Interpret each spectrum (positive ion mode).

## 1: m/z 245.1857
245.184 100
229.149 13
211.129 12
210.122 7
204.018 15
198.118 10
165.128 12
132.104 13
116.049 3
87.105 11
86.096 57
Ion C12H25N2O3+, likely [M+H]+ of C12H24N2O3; structure open. Estimated probability 0.91. It comes off at 154 s.
Peak formulas, by exact mass: 86.096 C5H12N+; 116.049 C8H6N+; 165.128 C11H17O+ (CH8N2O2 lost); 245.184 precursor
Chance of each structure for C12H24N2O3 [M+H]+: 12% H-Leu-Ile-OH, CCC(C)C(NC(=O)C(N)CC(C)C)C(=O)O; 6% Leucylleucine, CC(C)CC(N)C(=O)NC(CC(C)C)C(=O)O; 82% not listed

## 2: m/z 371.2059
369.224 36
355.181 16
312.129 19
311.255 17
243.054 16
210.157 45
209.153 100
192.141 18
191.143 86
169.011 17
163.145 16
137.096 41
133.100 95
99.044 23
The ion is C19H31O7+. Estimated probability 0.96. It comes off at 190 s.
Peak formulas, by exact mass: 99.044 C5H7O2+; 133.100 C10H13+; 137.096 C9H13O+; 191.143 C13H19O+; 209.153 C13H21O2+

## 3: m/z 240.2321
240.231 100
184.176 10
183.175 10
The ion is C15H30NO+. Possibly formed in the source. Estimated probability 0.98. It comes off at 283 s.
Peak formulas, by exact mass: 183.175 C12H23O+ (C3H7N lost); 240.231 precursor

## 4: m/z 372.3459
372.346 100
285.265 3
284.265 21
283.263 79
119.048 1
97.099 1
The ion is C22H46NO3+. Estimated probability 0.99. It comes off at 367 s.
Peak formulas, by exact mass: 283.263 C18H35O2+ (C4H11NO lost); 372.346 precursor

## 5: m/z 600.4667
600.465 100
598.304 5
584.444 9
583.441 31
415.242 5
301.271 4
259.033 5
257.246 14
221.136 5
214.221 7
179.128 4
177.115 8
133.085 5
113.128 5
The ion is C30H66NO10+. Estimated probability 0.97. It comes off at 393 s.
Peak formulas, by exact mass: 133.085 C6H13O3+; 177.115 C11H15NO+•; 179.128 C8H19O4+; 257.246 C16H33O2+; 301.271 C18H37O3+; 583.441 C30H63O10+ (NH3 lost); 600.465 precursor

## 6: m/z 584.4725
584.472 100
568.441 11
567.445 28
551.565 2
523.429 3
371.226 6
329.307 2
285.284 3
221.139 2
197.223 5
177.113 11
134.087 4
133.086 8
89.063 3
The ion is C30H66NO9+. Estimated probability 0.96. It comes off at 432 s.
Peak formulas, by exact mass: 133.086 C6H13O3+; 177.113 C8H17O4+; 221.139 C10H21O5+; 371.226 C16H35O9+; 567.445 C30H63O9+ (NH3 lost); 568.441 C29H62NO9+ (CH4 lost); 584.472 precursor

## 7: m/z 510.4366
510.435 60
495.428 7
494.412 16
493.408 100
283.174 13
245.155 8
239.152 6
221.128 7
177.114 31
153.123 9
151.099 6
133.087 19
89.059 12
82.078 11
The ion is C27H60NO7+. Another ion of the same compound would help confirm this. Estimated probability 0.91. It comes off at 452 s.
Peak formulas, by exact mass: 283.174 C12H27O7+; 493.408 C27H57O7+ (NH3 lost); 510.435 precursor

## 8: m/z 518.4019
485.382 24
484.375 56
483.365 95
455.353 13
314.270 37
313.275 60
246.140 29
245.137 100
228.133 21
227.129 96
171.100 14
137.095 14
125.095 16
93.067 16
The ion is C28H56NO7+. Estimated probability 0.90. It comes off at 461 s.
Peak formulas, by exact mass: 137.095 C9H13O+; 227.129 C15H17NO+•; 245.137 C12H21O5+; 313.275 C19H37O3+; 314.270 C18H36NO3+; 483.365 C28H51O6+ (H2O + NH3 lost)

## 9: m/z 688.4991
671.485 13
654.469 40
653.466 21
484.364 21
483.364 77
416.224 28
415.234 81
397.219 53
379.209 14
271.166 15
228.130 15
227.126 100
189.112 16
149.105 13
The ion is C37H70NO10+. Estimated probability 0.96. It comes off at 484 s.
Peak formulas, by exact mass: 189.112 C9H17O4+; 227.126 C12H19O4+; 415.234 C21H35O8+; 483.364 C28H51O6+; 484.364 C27H50NO6+; 653.466 C37H65O9+ (H2O + NH3 lost); 654.469 C37H66O9+•

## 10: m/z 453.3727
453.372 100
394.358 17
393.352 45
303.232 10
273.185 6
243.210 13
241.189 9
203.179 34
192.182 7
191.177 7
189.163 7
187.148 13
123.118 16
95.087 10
The ion is C31H49O2+. Estimated probability 0.98. It comes off at 527 s.
Peak formulas, by exact mass: 95.087 C7H11+; 123.118 C9H15+; 187.148 C14H19+; 189.163 C14H21+; 203.179 C15H23+; 243.210 C18H27+; 273.185 C18H25O2+; 303.232 C20H31O2+; 393.352 C29H45+ (C2H4O2 lost); 394.358 C29H46+•; 453.372 precursor

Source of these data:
Source: Homo sapiens
Mass spectrometer: maXis
Preparation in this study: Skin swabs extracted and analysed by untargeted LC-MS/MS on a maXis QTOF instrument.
Clinical group: psoriasis
Material: skin swab
Dataset: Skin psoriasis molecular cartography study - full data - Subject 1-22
